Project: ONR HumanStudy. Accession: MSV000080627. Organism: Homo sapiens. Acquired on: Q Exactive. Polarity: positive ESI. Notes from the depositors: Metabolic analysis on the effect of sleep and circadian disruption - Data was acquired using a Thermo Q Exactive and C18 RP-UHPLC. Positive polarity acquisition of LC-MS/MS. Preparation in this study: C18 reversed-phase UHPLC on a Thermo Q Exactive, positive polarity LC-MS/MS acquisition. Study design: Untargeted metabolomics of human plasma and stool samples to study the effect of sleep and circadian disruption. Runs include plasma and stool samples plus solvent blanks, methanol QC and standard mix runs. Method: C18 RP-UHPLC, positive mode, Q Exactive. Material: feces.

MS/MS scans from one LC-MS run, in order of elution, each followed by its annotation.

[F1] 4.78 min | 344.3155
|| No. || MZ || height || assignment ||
|| 1 || 57.070 || 3 ||  ||
|| 2 || 60.045 || 100 || C2H6NO+ ||
|| 3 || 61.048 || 2 ||  ||
|| 4 || 67.055 || 11 || C5H7+ ||
|| 5 || 69.070 || 3 ||  ||
|| 6 || 71.086 || 3 ||  ||
|| 7 || 81.070 || 4 || C6H9+ ||
|| 8 || 83.086 || 3 ||  ||
|| 9 || 93.071 || 2 ||  ||
|| 10 || 95.016 || 4 ||  ||
|| 11 || 95.085 || 6 || C7H11+ ||
|| 12 || 97.101 || 3 ||  ||
|| 13 || 109.101 || 4 || C8H13+ ||
|| 14 || 125.096 || 2 ||  ||
|| 15 || 137.060 || 5 ||  ||
|| 16 || 151.075 || 2 ||  ||
|| 17 || 163.077 || 2 ||  ||
|| 18 || 189.113 || 3 ||  ||
|| 19 || 278.283 || 6 || C19H36N+ (CH6O3 lost) ||
|| 20 || 290.288 || 2 ||  ||
|| 21 || 306.278 || 2 ||  ||
|| 22 || 308.294 || 26 || C20H38NO+ (2 H2O lost) ||
|| 23 || 309.298 || 9 ||  ||
Assignment: Likely formula C20H41NO3 ([M+H]+, ion C20H42NO3+).

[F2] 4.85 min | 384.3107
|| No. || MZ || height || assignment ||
|| 1 || 57.071 || 4 ||  ||
|| 2 || 60.081 || 8 || C3H10N+ ||
|| 3 || 69.070 || 6 || C5H9+ ||
|| 4 || 71.086 || 5 || C5H11+ ||
|| 5 || 81.070 || 6 || C6H9+ ||
|| 6 || 83.086 || 5 || C6H11+ ||
|| 7 || 84.081 || 8 || C5H10N+ ||
|| 8 || 85.028 || 100 || C4H5O2+ ||
|| 9 || 86.032 || 5 ||  ||
|| 10 || 93.071 || 4 || C7H9+ ||
|| 11 || 95.085 || 13 || C7H11+ ||
|| 12 || 97.065 || 4 ||  ||
|| 13 || 97.101 || 7 || C7H13+ ||
|| 14 || 99.081 || 4 ||  ||
|| 15 || 107.087 || 5 || C8H11+ ||
|| 16 || 109.066 || 4 ||  ||
|| 17 || 109.101 || 6 || C8H13+ ||
|| 18 || 121.102 || 4 || C9H13+ ||
|| 19 || 125.096 || 6 || C8H13O+ ||
|| 20 || 129.103 || 6 ||  ||
|| 21 || 130.088 || 4 ||  ||
|| 22 || 144.104 || 4 ||  ||
|| 23 || 223.206 || 6 || C15H27O+ ||
|| 24 || 241.220 || 7 ||  ||
|| 25 || 293.211 || 15 ||  ||
|| 26 || 325.236 || 16 || C19H33O4+ (C3H9N lost) ||
|| 27 || 326.245 || 4 ||  ||
|| 28 || 384.311 || 35 || C22H42NO4+ (precursor) ||
Assignment: Level 3: CAR 15:1 | C22H41NO4 | [M+H]+. Double-bond position and branching are not determined.

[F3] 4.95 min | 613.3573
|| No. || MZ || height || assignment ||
|| 1 || 55.055 || 13 || C4H7+ ||
|| 2 || 67.054 || 13 || C5H7+ ||
|| 3 || 81.070 || 18 || C6H9+ ||
|| 4 || 83.086 || 19 || C6H11+ ||
|| 5 || 93.070 || 20 || C7H9+ ||
|| 6 || 95.086 || 21 || C7H11+ ||
|| 7 || 97.101 || 36 || C7H13+ ||
|| 8 || 99.045 || 11 || C5H7O2+ ||
|| 9 || 107.086 || 26 || C8H11+ ||
|| 10 || 109.101 || 12 || C8H13+ ||
|| 11 || 119.086 || 13 || C9H11+ ||
|| 12 || 121.101 || 15 || C9H13+ ||
|| 13 || 125.096 || 62 || C8H13O+ ||
|| 14 || 133.103 || 12 ||  ||
|| 15 || 135.082 || 13 ||  ||
|| 16 || 135.117 || 24 || C10H15+ ||
|| 17 || 143.107 || 11 || C8H15O2+ ||
|| 18 || 145.101 || 14 || C11H13+ ||
|| 19 || 153.091 || 13 || C9H13O2+ ||
|| 20 || 163.112 || 46 || C11H15O+ ||
|| 21 || 171.103 || 11 || C9H15O3+ ||
|| 22 || 189.112 || 41 || C9H17O4+ ||
|| 23 || 227.128 || 100 || C12H19O4+ ||
|| 24 || 228.135 || 14 ||  ||
|| 25 || 245.139 || 13 || C12H21O5+ ||
|| 26 || 369.227 || 29 || C20H33O6+ ||
|| 27 || 387.239 || 20 || C20H35O7+ ||
|| 28 || 453.247 || 12 || C24H37O8+ ||
Assignment: Likely formula C32H52O11 ([M+H]+, ion C32H53O11+).

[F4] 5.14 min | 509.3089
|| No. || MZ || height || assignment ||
|| 1 || 55.055 || 38 || C4H7+ ||
|| 2 || 71.086 || 42 || C5H11+ ||
|| 3 || 81.070 || 72 || C6H9+ ||
|| 4 || 83.050 || 39 || C5H7O+ ||
|| 5 || 93.070 || 70 ||  ||
|| 6 || 95.050 || 44 || C6H7O+ ||
|| 7 || 95.086 || 100 || C7H11+ ||
|| 8 || 99.044 || 52 ||  ||
|| 9 || 99.081 || 47 || C6H11O+ ||
|| 10 || 107.086 || 96 ||  ||
|| 11 || 109.066 || 40 || C7H9O+ ||
|| 12 || 109.101 || 80 || C8H13+ ||
|| 13 || 111.081 || 39 || C7H11O+ ||
|| 14 || 119.087 || 39 || C6H12FO+ ||
|| 15 || 121.103 || 54 || C6H14FO+ ||
|| 16 || 123.080 || 79 || C8H11O+ ||
|| 17 || 123.118 || 34 || C9H15+ ||
|| 18 || 125.096 || 78 || C8H13O+ ||
|| 19 || 127.112 || 57 || C8H15O+ ||
|| 20 || 133.103 || 47 || C7H14FO+ ||
|| 21 || 135.117 || 51 ||  ||
|| 22 || 137.098 || 35 ||  ||
|| 23 || 147.118 || 44 || C8H16FO+ ||
|| 24 || 149.096 || 55 || C10H13O+ ||
|| 25 || 163.113 || 38 ||  ||
|| 26 || 173.135 || 37 || C10H18FO+ ||
|| 27 || 184.076 || 55 || C12H10NO+ ||
|| 28 || 447.352 || 40 ||  ||
Assignment: Formula C30H38F2N4O ([M+H]+), rings plus double bonds: 13. No structure assigned.

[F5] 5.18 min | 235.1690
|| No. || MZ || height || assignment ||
|| 1 || 55.935 || 2 ||  ||
|| 2 || 57.070 || 20 || C4H9+ ||
|| 3 || 67.055 || 2 || C5H7+ ||
|| 4 || 81.070 || 4 || C6H9+ ||
|| 5 || 93.071 || 2 || C7H9+ ||
|| 6 || 95.050 || 2 || C6H7O+ ||
|| 7 || 95.086 || 6 || C7H11+ ||
|| 8 || 107.086 || 2 || C8H11+ ||
|| 9 || 109.102 || 3 || C8H13+ ||
|| 10 || 119.087 || 2 || C9H11+ ||
|| 11 || 121.102 || 2 || C9H13+ ||
|| 12 || 123.045 || 2 || C7H7O2+ ||
|| 13 || 123.082 || 2 ||  ||
|| 14 || 123.118 || 2 ||  ||
|| 15 || 125.965 || 2 ||  ||
|| 16 || 133.065 || 38 || C9H9O+ ||
|| 17 || 133.103 || 2 ||  ||
|| 18 || 134.070 || 2 ||  ||
|| 19 || 137.097 || 1 ||  ||
|| 20 || 147.118 || 2 ||  ||
|| 21 || 172.978 || 8 ||  ||
|| 22 || 179.106 || 27 || C11H15O2+ (C4H8 lost) ||
|| 23 || 180.112 || 2 ||  ||
|| 24 || 190.991 || 2 ||  ||
|| 25 || 201.926 || 2 ||  ||
|| 26 || 213.926 || 7 ||  ||
|| 27 || 217.197 || 2 ||  ||
|| 28 || 235.169 || 100 || C15H23O2+ (precursor) ||
Assignment: Likely formula C15H22O2 ([M+H]+, ion C15H23O2+).
Structure candidates for C15H22O2 [M+H]+, most likely first: CCc1ccc(C(=O)OC(CC)C(C)C)cc1 0.20; none of these 0.80

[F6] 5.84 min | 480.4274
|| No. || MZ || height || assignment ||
|| 1 || 57.070 || 38 || C4H9+ ||
|| 2 || 59.050 || 23 || C3H7O+ ||
|| 3 || 69.070 || 4 ||  ||
|| 4 || 71.086 || 31 || C5H11+ ||
|| 5 || 81.071 || 4 || C6H9+ ||
|| 6 || 83.086 || 7 || C6H11+ ||
|| 7 || 85.101 || 27 || C6H13+ ||
|| 8 || 89.060 || 100 ||  ||
|| 9 || 90.977 || 4 ||  ||
|| 10 || 93.962 || 3 ||  ||
|| 11 || 95.086 || 5 || C7H11+ ||
|| 12 || 97.101 || 6 || C7H13+ ||
|| 13 || 109.065 || 4 || C7H9O+ ||
|| 14 || 109.102 || 5 || C8H13+ ||
|| 15 || 133.086 || 52 ||  ||
|| 16 || 177.114 || 7 ||  ||
|| 17 || 239.152 || 15 ||  ||
|| 18 || 254.921 || 4 ||  ||
|| 19 || 316.340 || 4 ||  ||
|| 20 || 369.302 || 5 ||  ||
|| 21 || 392.343 || 4 ||  ||
|| 22 || 397.206 || 6 ||  ||
|| 23 || 437.350 || 5 ||  ||
|| 24 || 439.322 || 6 ||  ||
|| 25 || 441.223 || 43 ||  ||
|| 26 || 447.352 || 6 ||  ||
|| 27 || 463.407 || 7 ||  ||
Assignment: Likely formula C26H54O6 ([M+NH4]+, ion C26H58NO6+). Likely class: Organooxygen compounds.
Structure candidates for C26H54O6 [M+NH4]+, most likely first: 2-[2-[2-[2-(2-hexadecoxyethoxy)ethoxy]ethoxy]ethoxy]ethanol, CCCCCCCCCCCCCCCCOCCOCCOCCOCCOCCO 0.48; none of these 0.52

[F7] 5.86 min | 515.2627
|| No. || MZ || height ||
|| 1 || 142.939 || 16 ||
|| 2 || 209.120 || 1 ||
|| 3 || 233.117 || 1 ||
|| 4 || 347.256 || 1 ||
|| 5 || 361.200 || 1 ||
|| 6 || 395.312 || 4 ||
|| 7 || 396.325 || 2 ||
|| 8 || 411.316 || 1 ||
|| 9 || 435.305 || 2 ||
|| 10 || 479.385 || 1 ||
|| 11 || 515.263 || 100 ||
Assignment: No confident match or formula.

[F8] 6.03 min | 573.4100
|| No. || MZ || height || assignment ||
|| 1 || 57.071 || 4 ||  ||
|| 2 || 66.015 || 2 ||  ||
|| 3 || 71.086 || 10 || C5H11+ ||
|| 4 || 73.029 || 22 || C3H5O2+ ||
|| 5 || 74.108 || 2 ||  ||
|| 6 || 85.102 || 4 || C6H13+ ||
|| 7 || 89.060 || 17 ||  ||
|| 8 || 95.086 || 3 ||  ||
|| 9 || 121.065 || 3 ||  ||
|| 10 || 133.088 || 5 ||  ||
|| 11 || 165.093 || 4 ||  ||
|| 12 || 239.284 || 3 ||  ||
|| 13 || 317.171 || 100 || C17H26NaO4+ ||
|| 14 || 318.176 || 21 ||  ||
|| 15 || 319.192 || 3 ||  ||
Assignment: Likely formula C33H58O6 ([M+Na]+, ion C33H58NaO6+).
